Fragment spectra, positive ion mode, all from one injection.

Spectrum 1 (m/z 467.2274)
79.0548:2 81.0705:3 85.0290:2 91.0547:2 93.0703:2 95.0859:2 105.0701:5[C8H9+] 107.0859:3 119.0856:4[C9H11+] 123.0442:4[C7H7O2+] 131.0854:2 133.1012:2 145.1012:4 159.1165:3 167.0702:100[C9H11O3+] 173.1325:2 193.0858:5[C11H13O3+] 211.0962:5[C11H15O4+]
Composition C24H35O9+; not identified further. CE 27.5.

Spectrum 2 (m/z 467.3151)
81.0704:44[C6H9+] 93.0703:46[C7H9+] 95.0859:52[C7H11+] 105.0702:67[C8H9+] 107.0859:58[C8H11+] 119.0857:100[C9H11+] 121.1013:39[C9H13+] 131.0855:54[C10H11+] 133.1012:52[C10H13+] 145.1011:73[C11H13+] 159.1167:51[C12H15+] 173.1324:42[C13H17+] 187.1481:52[C14H19+] 199.1480:38[C15H19+] 201.1638:46[C15H21+] 421.3093:67[C29H41O2+ loss of CH2O2] 449.3054:52[C30H41O3+ loss of H2O] 467.3159:93[precursor]
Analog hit: Asiatic Acid | CC1CCC2(C(=O)O)CCC3(C)C(=CCC4C5(C)CC(O)C(O)C(C)(CO)C5CCC43C)C2C1C | [M+H-H2O]+ | delta -4.0313 | -H4. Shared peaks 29, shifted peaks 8. Ion formula C30H43O4+. The scaffold is a hypothesis. CE 27.5.

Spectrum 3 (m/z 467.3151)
81.0704:37[C6H9+] 93.0703:43[C7H9+] 95.0859:51[C7H11+] 105.0702:69[C8H9+] 107.0857:78[C8H11+] 119.0856:94[C9H11+] 131.0855:59[C10H11+] 133.1011:47[C10H13+] 145.1010:76[C11H13+] 147.1166:49[C11H15+] 157.1010:39[C12H13+] 159.1167:51[C12H15+] 173.1324:34[C13H17+] 187.1479:38[C14H19+] 201.1636:59[C15H21+] 203.1429:41 421.3097:57[C29H41O2+ loss of CH2O2] 467.3161:100[precursor]
Level 3: related to the [M+H-H2O]+ ion of Asiatic Acid, CC1CCC2(C(=O)O)CCC3(C)C(=CCC4C5(C)CC(O)C(O)C(C)(CO)C5CCC43C)C2C1C, with -H4 (-4.0313 Da). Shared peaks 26, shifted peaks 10. That gives C30H43O4+. The formula is firmer than the structure. CE 27.5.

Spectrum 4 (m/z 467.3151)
69.0342:100[C4H5O+] 83.0497:54[C5H7O+] 95.0860:35[C7H11+] 99.0444:52[C5H7O2+] 105.0701:25[C8H9+] 107.0858:23[C8H11+] 109.1014:20[C8H13+] 113.0600:70[C6H9O2+] 119.0857:34[C9H11+] 143.0854:21[C11H11+] 145.1011:26[C11H13+] 171.1168:20[C13H15+] 213.1636:50[C16H21+] 231.1737:19[C16H23O+] 309.2572:28[C23H33+] 355.2624:47[C24H35O2+] 369.2777:26[C25H37O2+ loss of C5H6O2] 467.3162:50[precursor]
Composition C30H43O4+; not identified further. CE 27.5.

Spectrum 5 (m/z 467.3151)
81.0705:11[C6H9+] 93.0704:10[C7H9+] 95.0860:13[C7H11+] 105.0702:18[C8H9+] 107.0859:13[C8H11+] 119.0857:20[C9H11+] 126.0915:10 131.0856:13[C10H11+] 133.1012:12[C10H13+] 145.1010:19[C11H13+] 159.1168:15[C12H15+] 167.0703:100[C9H11O3+] 173.1324:13[C13H17+] 175.1482:11[C13H19+] 187.1480:13[C14H19+] 199.1480:13[C15H19+] 269.1280:9 467.3160:20[precursor]
Composition C30H43O4+; not identified further. CE 27.5.

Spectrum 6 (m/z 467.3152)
81.0705:47[C6H9+] 93.0703:39[C7H9+] 95.0860:50[C7H11+] 105.0702:64[C8H9+] 107.0858:55[C8H11+] 119.0857:100[C9H11+] 131.0855:53[C10H11+] 133.1011:54[C10H13+] 145.1010:79[C11H13+] 157.1012:41[C12H13+] 159.1167:56[C12H15+] 173.1324:62[C13H17+] 175.1481:34[C13H19+] 187.1479:50[C14H19+] 199.1480:59[C15H19+] 201.1636:33[C15H21+] 221.1532:38 467.3163:74[precursor]
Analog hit: enoxolone | CC1(C(=O)O)CCC2(C)CCC3(C)C(=CC(=O)C4C5(C)CCC(O)C(C)(C)C5CCC43C)C2C1 | [M+H-H2O]+ | delta +13.9793 | +O -H2. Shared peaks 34, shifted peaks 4. That gives C30H43O4+. Reads as CH2 oxidized to a carbonyl. The formula is firmer than the structure. CE 27.5.

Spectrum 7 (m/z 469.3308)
81.0705:64[C6H9+] 93.0703:60[C7H9+] 95.0859:100[C7H11+] 105.0702:78[C8H9+] 107.0858:88[C8H11+] 109.1015:44[C8H13+] 119.0857:90[C9H11+] 121.1013:61[C9H13+] 133.1011:67[C10H13+] 135.1167:68[C10H15+] 145.1012:58[C11H13+] 147.1167:47[C11H15+] 191.1792:44[C14H23+] 203.1792:44[C15H23+] 243.1378:44[C16H19O2+] 279.1581:67 451.3209:45[C30H43O3+ loss of H2O] 469.3319:99[precursor]
Ion C30H45O4+, likely [M+H]+ of C30H44O4; structure open. Likely class: Prenol lipids. CE 27.5.
Ranked candidates for C30H44O4 [M+H]+: CC1(C(=O)O)CCC2(C)CCC3(C)C(=C2C1)CC(=O)C1C2(C)CCC(=O)C(C)(C)C2CCC13C 7%; CC1(C)CCC23CCC4(C)C(CCC5C6(C)CC(=O)C(=O)C(C)(C)C6CCC54C)C2C1OC3=O 3%; other 90%

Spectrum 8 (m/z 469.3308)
81.0705:47[C6H9+] 83.0497:65[C5H7O+] 95.0859:67[C7H11+] 105.0702:66[C8H9+] 107.0858:71[C8H11+] 119.0856:100[C9H11+] 121.1013:45[C9H13+] 131.0855:43[C10H11+] 133.1011:54[C10H13+] 145.1010:60[C11H13+] 147.1167:47[C11H15+] 159.1168:55[C12H15+] 173.1323:43[C13H17+] 187.1479:59[C14H19+] 201.1634:49[C15H21+] 423.3254:45[C29H43O2+ loss of CH2O2] 451.3209:42[C30H43O3+ loss of H2O] 469.3331:67[precursor]
Ion C30H45O4+, likely [M+H]+ of C30H44O4; structure open. Likely class: Prenol lipids. CE 27.5.
Ranked candidates for C30H44O4 [M+H]+: CC1(C(=O)O)CCC2(C)CCC3(C)C(=C2C1)CC(=O)C1C2(C)CCC(=O)C(C)(C)C2CCC13C 8%; CC1(C)CCC23CCC4(C)C(CCC5C6(C)CC(=O)C(=O)C(C)(C)C6CCC54C)C2C1OC3=O 3%; other 89%

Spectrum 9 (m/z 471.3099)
81.0704:5[C6H9+] 91.0546:4[C7H7+] 93.0703:5[C7H9+] 95.0860:7[C7H11+] 105.0702:7[C8H9+] 107.0859:5[C8H11+] 119.0856:9[C9H11+] 131.0853:4[C10H11+] 133.0647:5[C9H9O+] 133.1011:5[C10H13+] 135.0804:24[C9H11O+] 145.1012:5[C11H13+] 147.0804:5[C10H11O+] 161.0960:7[C11H13O+] 175.1116:7[C12H15O+] 203.1429:14[C14H19O+] 217.1586:5[C15H21O+] 471.3099:100[precursor]
Ion C29H43O5+, likely [M+H]+ of C29H42O5; structure open. CE 27.5.

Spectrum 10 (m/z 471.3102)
81.0705:42[C6H9+] 93.0703:39[C7H9+] 95.0860:45[C7H11+] 105.0702:66[C8H9+] 107.0859:49[C8H11+] 119.0857:100[C9H11+] 131.0856:42[C10H11+] 133.1012:43[C10H13+] 145.1011:71[C11H13+] 157.1011:43[C12H13+] 159.1168:53[C12H15+] 161.1324:39[C12H17+] 173.1324:44[C13H17+] 185.1323:43[C14H17+] 187.1481:38[C14H19+] 199.1480:46[C15H19+] 201.1638:32[C15H21+] 471.3094:37[precursor]
Composition C29H43O5+; not identified further. CE 27.5.

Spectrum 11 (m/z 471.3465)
95.0859:42[C7H11+] 105.0702:28[C8H9+] 107.0858:44[C8H11+] 119.0857:83[C9H11+] 121.1013:30[C9H13+] 133.1012:39[C10H13+] 145.1010:43[C11H13+] 147.1167:24[C11H15+] 159.1167:31[C12H15+] 173.1322:28[C13H17+] 187.1480:39[C14H19+] 189.1635:47[C14H21+] 201.1636:69[C15H21+] 205.1586:71[C14H21O+] 207.1743:30[C14H23O+] 407.3303:100[C29H43O+ loss of CH2O2 + H2O] 425.3405:51[C29H45O2+ loss of CH2O2] 471.3494:26[precursor]
Composition C30H47O4+; not identified further. Likely class: Prenol lipids. CE 27.5.
Ranked candidates: euscaphic acid, CC1CCC2(C(=O)O)CCC3(C)C(=CCC4C5(C)CC(O)C(O)C(C)(C)C5CCC43C)C2C1(C)O as [M+H-H2O]+ 30%; Goreishic acid I, CC1=C2C3=CCC4C5(C)CC(O)C(O)C(C)(C)C5CCC4(C)C3(C)CCC2(C(=O)O)CCC1C as [M+H]+ 4%; 3-Oxopomolic acid, CC1CCC2(C(=O)O)CCC3(C)C(=CCC4C5(C)CCC(=O)C(C)(C)C5CCC43C)C2C1(C)O as [M+H]+ 3%; other 63%

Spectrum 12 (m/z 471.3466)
81.0704:39[C6H9+] 93.0704:38[C7H9+] 95.0860:55[C7H11+] 105.0702:49[C8H9+] 107.0858:69[C8H11+] 119.0857:81[C9H11+] 121.1012:52[C9H13+] 133.1011:62[C10H13+] 145.1011:70[C11H13+] 147.1167:39[C11H15+] 159.1167:55[C12H15+] 175.1481:39[C13H19+] 187.1480:66[C14H19+] 189.1636:58[C14H21+] 201.1637:79[C15H21+] 205.1584:100[C14H21O+] 407.3310:69[C29H43O+ loss of CH2O2 + H2O] 425.3417:60[C29H45O2+ loss of CH2O2]
Level 2: Asiatic Acid | C30H48O5 | [M+H-H2O]+ | CC1(CO)C(O)C(O)CC2(C)C1CCC1(C)C2CC=C2C3C(C)C(C)CCC3(C(=O)O)CCC21C. Belongs to Lipids and lipid-like molecules / Prenol lipids. CE 27.5.

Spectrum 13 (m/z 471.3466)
95.0860:60[C7H11+] 105.0702:40[C8H9+] 107.0857:65[C8H11+] 109.1014:38[C8H13+] 119.0856:66[C9H11+] 121.1013:62[C9H13+] 133.1012:56[C10H13+] 145.1012:51[C11H13+] 147.1166:38[C11H15+] 159.1165:48[C12H15+] 187.1479:71[C14H19+] 189.1640:39[C14H21+] 201.1636:90[C15H21+] 205.1584:78[C14H21O+] 219.1743:31[C15H23O+] 223.1691:100[C14H23O2+] 247.1689:50[C16H23O2+] 407.3290:30
Composition C30H47O4+; not identified further. Likely class: Prenol lipids. CE 27.5.

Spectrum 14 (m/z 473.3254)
81.0704:10[C6H9+] 91.0548:9[C7H7+] 93.0703:11[C7H9+] 95.0860:10[C7H11+] 105.0701:15[C8H9+] 107.0857:11[C8H11+] 119.0855:17[C9H11+] 121.1013:8[C9H13+] 131.0856:10[C10H11+] 133.1011:12[C10H13+] 145.1011:12[C11H13+] 147.0805:8[C10H11O+] 157.1013:8[C12H13+] 159.1166:14[C12H15+] 173.1324:12[C13H17+] 201.1271:11[C14H17O+] 455.3174:9 473.3263:100[precursor]
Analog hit: Enoxolone | CC1(C(=O)O)CCC2(C)CCC3(C)C(=C2C1)CC(=O)C1C2(C)CCC(O)C(C)(C)C2CCC13C | [M+H]+ | delta +1.9793 | +O -CH2. 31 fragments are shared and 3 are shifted. Ion C29H45O5+, neutral C29H44O5. The formula is firmer than the structure. CE 27.5.

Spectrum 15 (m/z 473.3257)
81.0705:6[C6H9+] 91.0547:5[C7H7+] 93.0703:7[C7H9+] 95.0859:8[C7H11+] 105.0702:10[C8H9+] 107.0858:10[C8H11+] 119.0856:12[C9H11+] 131.0856:5[C10H11+] 133.1011:6[C10H13+] 135.0803:12[C9H11O+] 145.1010:7[C11H13+] 147.0803:5[C10H11O+] 161.0959:8[C11H13O+] 175.1116:7[C12H15O+] 203.1429:15[C14H19O+] 217.1585:6[C15H21O+] 425.3046:34[C28H41O3+ loss of CH4O2] 473.3258:100[precursor]
Ion C29H45O5+, likely [M+H]+ of C29H44O5; structure open. CE 27.5.

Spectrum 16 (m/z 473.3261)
81.0705:54[C6H9+] 93.0703:45[C7H9+] 95.0860:66[C7H11+] 99.0809:45[C6H11O+] 105.0703:54[C8H9+] 107.0859:56[C8H11+] 119.0858:65[C9H11+] 121.1012:45[C9H13+] 131.0855:44[C10H11+] 133.1013:44[C10H13+] 145.1010:49[C11H13+] 147.1169:44[C11H15+] 157.1013:41[C12H13+] 159.1171:41[C12H15+] 173.1322:42[C13H17+] 437.3052:58[C29H41O3+ loss of 2 H2O] 455.3152:100[C29H43O4+ loss of H2O] 473.3263:87[precursor]
Composition C29H45O5+; not identified further. CE 27.5.

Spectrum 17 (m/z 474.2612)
55.0551:7[C4H7+] 57.0344:7[C3H5O+] 67.0550:16[C5H7+] 69.0707:7[C5H9+] 79.0549:20[C6H7+] 81.0705:14[C6H9+] 91.0548:19[C7H7+] 93.0704:22[C7H9+] 95.0860:10[C7H11+] 105.0702:16[C8H9+] 107.0859:10[C8H11+] 117.0701:5[C9H9+] 119.0857:12[C9H11+] 121.1014:7[C9H13+] 131.0857:5[C10H11+] 133.1012:8[C10H13+] 147.1169:5[C11H15+] 333.2421:100[C21H33O3+]
lysophosphatidylethanolamine; LPE 18:4; C23H40NO7P; [M+H]+. CE 27.5.

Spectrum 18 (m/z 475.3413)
81.0705:52[C6H9+] 93.0703:61[C7H9+] 95.0860:95[C7H11+] 105.0702:79[C8H9+] 107.0858:84[C8H11+] 109.1015:71[C8H13+] 119.0856:98[C9H11+] 121.1013:58[C9H13+] 131.0855:48[C10H11+] 133.1012:71[C10H13+] 145.1011:46[C11H13+] 173.1325:68[C13H17+] 175.1481:62[C13H19+] 191.1427:46[C13H19O+] 203.1429:56[C14H19O+] 221.1534:57[C14H21O2+] 235.1689:57[C15H23O2+] 457.3313:100[C29H45O4+ loss of H2O]
Composition C29H47O5+; not identified further. Likely class: Steroids and steroid derivatives. CE 27.5.

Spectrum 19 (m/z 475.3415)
67.0550:44[C5H7+] 79.0547:39[C6H7+] 81.0705:68[C6H9+] 83.0497:58[C5H7O+] 93.0704:69[C7H9+] 95.0859:79[C7H11+] 105.0702:59[C8H9+] 107.0859:86[C8H11+] 119.0857:60[C9H11+] 121.1012:52[C9H13+] 133.1009:47[C10H13+] 145.1012:48[C11H13+] 159.1169:38[C12H15+] 219.1384:42[C14H19O2+] 421.3104:49[C29H41O2+ loss of 3 H2O] 439.3209:100[C29H43O3+ loss of 2 H2O] 457.3315:47[C29H45O4+ loss of H2O] 475.3410:79[precursor]
Ion formula probably C29H47O5+. CE 27.5.

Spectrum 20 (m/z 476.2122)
55.0186:15[C3H3O+] 57.0344:29[C3H5O+] 61.0291:13[C2H5O2+] 69.0342:32[C4H5O+] 73.0291:44[C3H5O2+] 85.0290:88[C4H5O2+] 97.0288:49[C5H5O2+] 105.0702:19[C8H9+] 109.0287:9[C6H5O2+] 115.0393:29[C5H7O3+] 124.0520:26[C7H8O2+•] 127.0391:21[C6H7O3+] 133.0496:42[C5H9O4+] 133.0647:16[C9H9O+] 137.0596:30[C8H9O2+] 145.0494:37[C6H9O4+] 163.0599:9[C6H11O5+] 165.0910:100[C10H13O2+]
Ion C21H34NO11+, likely [M+NH4]+ of C21H30O11; structure open. Likely class: Organooxygen compounds. CE 27.5.
Ranked candidates for C21H30O11 [M+NH4]+: Gein, C=CCc1ccc(OC2OC(COC3OCC(O)C(O)C3O)C(O)C(O)C2O)c(OC)c1 44%; other 56%
